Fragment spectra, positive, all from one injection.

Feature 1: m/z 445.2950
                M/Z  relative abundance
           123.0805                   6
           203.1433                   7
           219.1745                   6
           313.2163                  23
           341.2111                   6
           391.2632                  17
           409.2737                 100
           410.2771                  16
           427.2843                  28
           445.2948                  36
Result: The ion is C27H41O5+. Observed at 273 s.

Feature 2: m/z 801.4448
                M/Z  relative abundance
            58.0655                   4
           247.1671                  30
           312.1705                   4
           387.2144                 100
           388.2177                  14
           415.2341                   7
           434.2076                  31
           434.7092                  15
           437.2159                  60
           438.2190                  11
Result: Unknown. Observed at 273 s.

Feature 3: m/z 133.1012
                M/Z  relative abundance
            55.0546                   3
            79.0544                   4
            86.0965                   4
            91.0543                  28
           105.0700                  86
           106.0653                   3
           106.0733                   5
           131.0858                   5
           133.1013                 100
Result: The ion is C10H13+. Possibly formed in the source. Observed at 274 s.

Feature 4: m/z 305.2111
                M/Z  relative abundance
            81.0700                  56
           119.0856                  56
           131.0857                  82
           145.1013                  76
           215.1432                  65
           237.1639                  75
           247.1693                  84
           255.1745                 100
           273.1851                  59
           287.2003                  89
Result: The ion is C19H29O3+. Observed at 274 s.

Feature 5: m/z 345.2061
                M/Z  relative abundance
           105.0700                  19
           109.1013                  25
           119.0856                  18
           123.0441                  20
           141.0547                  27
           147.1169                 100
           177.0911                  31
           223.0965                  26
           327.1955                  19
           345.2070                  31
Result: The ion is C21H29O4+. Observed at 275 s.

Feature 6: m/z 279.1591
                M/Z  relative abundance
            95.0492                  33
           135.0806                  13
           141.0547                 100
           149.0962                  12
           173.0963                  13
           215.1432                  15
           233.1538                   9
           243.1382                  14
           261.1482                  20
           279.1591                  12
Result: The ion is C16H23O4+. Observed at 275 s.

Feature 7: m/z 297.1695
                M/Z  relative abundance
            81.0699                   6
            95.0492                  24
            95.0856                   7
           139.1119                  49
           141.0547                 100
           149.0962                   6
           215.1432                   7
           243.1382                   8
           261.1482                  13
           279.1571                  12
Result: C16H25O5+; most likely C16H24O5 as [M+H]+. No structure assigned. Observed at 275 s.

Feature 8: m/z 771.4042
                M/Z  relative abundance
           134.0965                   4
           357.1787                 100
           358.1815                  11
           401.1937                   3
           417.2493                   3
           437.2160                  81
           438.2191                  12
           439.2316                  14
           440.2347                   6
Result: No confident match or formula. Observed at 276 s.

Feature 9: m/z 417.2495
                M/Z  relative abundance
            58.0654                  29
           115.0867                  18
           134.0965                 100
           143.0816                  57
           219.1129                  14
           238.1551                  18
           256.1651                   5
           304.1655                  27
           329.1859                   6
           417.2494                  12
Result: C22H33N4O4+; most likely C22H32N4O4 as [M+H]+. No structure assigned. Class: Carboxylic acids and derivatives. Observed at 276 s.
Possible structures for C22H32N4O4 [M+H]+ (probability): CC(C)CC1N=C(O)C(C)N(C)C(=O)CN=C(O)C(Cc2ccccc2)N(C)C1=O 0.14 | CC(C)CC1NC(=O)C(Cc2ccccc2)N(C)C(=O)CNC(=O)C(C)N(C)C1=O (in silico) 0.03 | none of these 0.83

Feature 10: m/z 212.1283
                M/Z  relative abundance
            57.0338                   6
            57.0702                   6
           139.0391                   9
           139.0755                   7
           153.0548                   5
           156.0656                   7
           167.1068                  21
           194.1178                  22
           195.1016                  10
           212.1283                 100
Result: C11H18NO3+; most likely C11H17NO3 as [M+H]+. No structure assigned. Observed at 276 s.

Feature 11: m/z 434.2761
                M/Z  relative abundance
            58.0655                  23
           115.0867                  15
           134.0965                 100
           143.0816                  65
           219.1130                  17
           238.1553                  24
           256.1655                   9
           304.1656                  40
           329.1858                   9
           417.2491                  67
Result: C22H36N5O4+; most likely C22H32N4O4 as [M+NH4]+. No structure assigned. Observed at 276 s.

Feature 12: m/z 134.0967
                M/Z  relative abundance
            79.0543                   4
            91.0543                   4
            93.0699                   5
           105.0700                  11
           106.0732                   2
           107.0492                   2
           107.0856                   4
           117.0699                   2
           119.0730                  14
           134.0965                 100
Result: The ion is C9H12N+. May be an in-source fragment of scan 9. Observed at 276 s.

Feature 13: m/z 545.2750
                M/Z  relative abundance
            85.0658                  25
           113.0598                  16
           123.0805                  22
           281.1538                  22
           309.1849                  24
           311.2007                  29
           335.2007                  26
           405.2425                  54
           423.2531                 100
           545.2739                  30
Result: The ion is C30H41O9+. Observed at 277 s.

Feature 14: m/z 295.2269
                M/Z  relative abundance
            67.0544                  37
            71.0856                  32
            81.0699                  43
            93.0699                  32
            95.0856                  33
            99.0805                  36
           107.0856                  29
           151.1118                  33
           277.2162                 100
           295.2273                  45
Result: The ion is C18H31O3+. Observed at 277 s.

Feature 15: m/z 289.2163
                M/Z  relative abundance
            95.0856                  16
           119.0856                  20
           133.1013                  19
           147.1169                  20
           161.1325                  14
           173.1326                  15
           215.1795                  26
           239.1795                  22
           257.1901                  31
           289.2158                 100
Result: The ion is C19H29O2+. Observed at 279 s.

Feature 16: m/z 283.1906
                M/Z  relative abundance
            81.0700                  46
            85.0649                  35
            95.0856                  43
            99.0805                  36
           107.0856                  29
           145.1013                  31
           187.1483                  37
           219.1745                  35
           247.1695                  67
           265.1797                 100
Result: C16H27O4+; most likely C16H26O4 as [M+H]+. No structure assigned. Observed at 280 s.

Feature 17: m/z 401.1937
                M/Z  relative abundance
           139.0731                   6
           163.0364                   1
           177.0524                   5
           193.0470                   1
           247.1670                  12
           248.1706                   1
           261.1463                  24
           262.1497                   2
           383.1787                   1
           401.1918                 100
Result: C21H30NaO6+; most likely C21H30O6 as [M+Na]+. No structure assigned. Observed at 281 s.

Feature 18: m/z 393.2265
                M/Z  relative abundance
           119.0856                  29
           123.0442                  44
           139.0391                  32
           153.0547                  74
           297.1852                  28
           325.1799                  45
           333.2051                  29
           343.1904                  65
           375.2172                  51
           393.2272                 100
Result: The ion is C22H33O6+. Observed at 281 s.

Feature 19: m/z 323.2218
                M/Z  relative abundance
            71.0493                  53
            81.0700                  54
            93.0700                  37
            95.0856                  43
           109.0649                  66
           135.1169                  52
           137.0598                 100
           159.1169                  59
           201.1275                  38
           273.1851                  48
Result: The ion is C19H31O4+. Observed at 282 s.

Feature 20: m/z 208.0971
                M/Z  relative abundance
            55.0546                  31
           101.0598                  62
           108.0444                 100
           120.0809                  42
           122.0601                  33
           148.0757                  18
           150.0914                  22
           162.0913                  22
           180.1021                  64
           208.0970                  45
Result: The ion is C11H14NO3+. Observed at 282 s.
Possible structures (probability): 5-[2-formyl-5-(hydroxymethyl)pyrrol-1-yl]pentanoic acid, O=Cc1ccc(CO)n1CCCCC(=O)O as [M+H-H2O]+ (in silico) 0.06 | CC(C)C1C(=O)OCc2ccc(C=O)n21 as [M+H]+ 0.06 | CC(CC(=O)O)Cn1c(C=O)ccc1CO as [M+H-H2O]+ (in silico) 0.03 | none of these 0.85

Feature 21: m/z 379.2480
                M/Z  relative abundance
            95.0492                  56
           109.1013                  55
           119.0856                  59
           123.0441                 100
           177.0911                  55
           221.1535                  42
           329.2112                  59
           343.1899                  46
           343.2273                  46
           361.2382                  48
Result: The ion is C22H35O5+. Observed at 284 s.

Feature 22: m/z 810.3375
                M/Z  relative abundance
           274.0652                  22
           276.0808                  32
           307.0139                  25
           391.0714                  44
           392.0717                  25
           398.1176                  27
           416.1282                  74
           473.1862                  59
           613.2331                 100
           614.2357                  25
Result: Unknown. Observed at 285 s.

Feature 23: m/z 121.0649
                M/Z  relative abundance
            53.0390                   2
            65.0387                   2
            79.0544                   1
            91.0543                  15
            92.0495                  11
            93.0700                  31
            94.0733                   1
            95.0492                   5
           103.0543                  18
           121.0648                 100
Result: The ion is C8H9O+. Observed at 285 s.

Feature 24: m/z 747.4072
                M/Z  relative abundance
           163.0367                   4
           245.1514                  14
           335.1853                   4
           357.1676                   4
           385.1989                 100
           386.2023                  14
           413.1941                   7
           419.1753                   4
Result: The ion is C42H60NaO10+. Observed at 286 s.

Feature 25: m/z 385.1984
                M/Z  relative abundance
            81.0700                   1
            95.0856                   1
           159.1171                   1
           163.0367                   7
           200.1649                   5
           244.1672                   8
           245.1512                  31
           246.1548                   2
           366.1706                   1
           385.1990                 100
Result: C21H30NaO5+; most likely C21H30O5 as [M+Na]+. No structure assigned. Observed at 286 s.

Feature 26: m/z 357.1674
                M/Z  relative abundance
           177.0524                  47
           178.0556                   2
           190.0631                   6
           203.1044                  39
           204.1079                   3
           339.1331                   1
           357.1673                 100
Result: C19H26NaO5+; most likely C19H26O5 as [M+Na]+. No structure assigned. Observed at 287 s.

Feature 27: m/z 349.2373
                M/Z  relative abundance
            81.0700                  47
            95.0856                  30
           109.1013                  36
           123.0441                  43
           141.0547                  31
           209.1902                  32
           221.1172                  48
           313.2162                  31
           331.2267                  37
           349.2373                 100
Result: C21H33O4+; most likely C21H32O4 as [M+H]+. No structure assigned. Class: Prenol lipids. Observed at 288 s.

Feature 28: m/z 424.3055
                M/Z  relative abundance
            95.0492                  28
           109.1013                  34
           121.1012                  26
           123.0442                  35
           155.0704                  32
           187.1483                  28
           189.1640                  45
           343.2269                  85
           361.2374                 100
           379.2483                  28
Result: The ion is C24H42NO5+. Observed at 288 s.

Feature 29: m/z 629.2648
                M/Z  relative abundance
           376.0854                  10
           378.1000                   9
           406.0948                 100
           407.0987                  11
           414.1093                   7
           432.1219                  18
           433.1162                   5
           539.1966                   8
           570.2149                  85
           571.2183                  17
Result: No confident match or formula. Observed at 288 s.

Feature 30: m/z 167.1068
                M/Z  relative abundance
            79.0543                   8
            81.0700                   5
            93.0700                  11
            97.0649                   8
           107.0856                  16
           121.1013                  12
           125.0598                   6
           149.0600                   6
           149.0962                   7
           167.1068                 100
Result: The ion is C10H15O2+. Observed at 289 s.

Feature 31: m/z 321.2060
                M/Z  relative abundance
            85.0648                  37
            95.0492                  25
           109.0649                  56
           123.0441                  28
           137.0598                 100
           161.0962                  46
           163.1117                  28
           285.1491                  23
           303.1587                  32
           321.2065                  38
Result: The ion is C19H29O4+. Observed at 289 s.

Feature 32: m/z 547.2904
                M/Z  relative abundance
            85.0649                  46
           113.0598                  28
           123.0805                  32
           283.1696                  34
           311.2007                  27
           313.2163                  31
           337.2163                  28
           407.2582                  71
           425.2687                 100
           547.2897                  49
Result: Ion formula probably C30H43O9+. Observed at 289 s.

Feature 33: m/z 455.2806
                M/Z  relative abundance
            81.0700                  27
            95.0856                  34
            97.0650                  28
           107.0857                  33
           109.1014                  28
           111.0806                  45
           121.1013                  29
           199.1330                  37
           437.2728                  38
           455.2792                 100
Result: The ion is C28H39O5+. Observed at 290 s.

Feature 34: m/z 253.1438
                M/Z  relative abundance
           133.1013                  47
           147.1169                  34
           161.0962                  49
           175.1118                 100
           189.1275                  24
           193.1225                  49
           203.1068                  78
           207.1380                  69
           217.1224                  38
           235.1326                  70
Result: C14H21O4+; most likely C14H20O4 as [M+H]+. No structure assigned. Observed at 290 s.

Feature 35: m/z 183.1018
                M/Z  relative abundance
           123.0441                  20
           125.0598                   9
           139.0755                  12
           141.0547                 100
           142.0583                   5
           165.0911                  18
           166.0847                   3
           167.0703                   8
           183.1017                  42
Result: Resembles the [M+H]+ spectrum of 2-Methyl-5-(prop-1-en-2-yl)cyclohex-3-enone (C=C(C)C1C=CC(C)C(=O)C1, m/z 151.1117); the precursor differs by +O2. Ion C10H15O3+, neutral C10H14O3. Likely change: two more oxygens. The formula is firmer than the structure. Observed at 291 s.

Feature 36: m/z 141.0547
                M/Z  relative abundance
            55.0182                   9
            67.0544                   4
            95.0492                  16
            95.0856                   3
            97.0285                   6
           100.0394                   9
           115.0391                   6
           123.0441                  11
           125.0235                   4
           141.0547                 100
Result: C7H9O3+; most likely C7H8O3 as [M+H]+. No structure assigned. Observed at 291 s.

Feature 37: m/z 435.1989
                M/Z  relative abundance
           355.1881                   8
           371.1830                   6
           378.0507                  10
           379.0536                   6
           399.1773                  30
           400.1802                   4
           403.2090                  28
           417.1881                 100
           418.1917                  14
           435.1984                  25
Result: C21H32NaO8+; most likely C21H32O8 as [M+Na]+. No structure assigned. Observed at 291 s.

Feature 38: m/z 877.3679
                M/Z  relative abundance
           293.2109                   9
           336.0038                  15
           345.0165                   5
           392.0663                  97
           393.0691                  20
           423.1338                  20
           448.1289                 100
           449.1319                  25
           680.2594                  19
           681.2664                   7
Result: Unassigned. Observed at 291 s.

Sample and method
Sample origin: Alternaria
Mass spectrometer: Q Exactive
Time: 3 weeks
Method: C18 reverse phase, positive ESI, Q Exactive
Extract: ethyl acetate
Material: fungal culture extract
Study: Chemical and Genetic Fungal Diversity
Keywords: LCMS, ALTERNARIA
Accession: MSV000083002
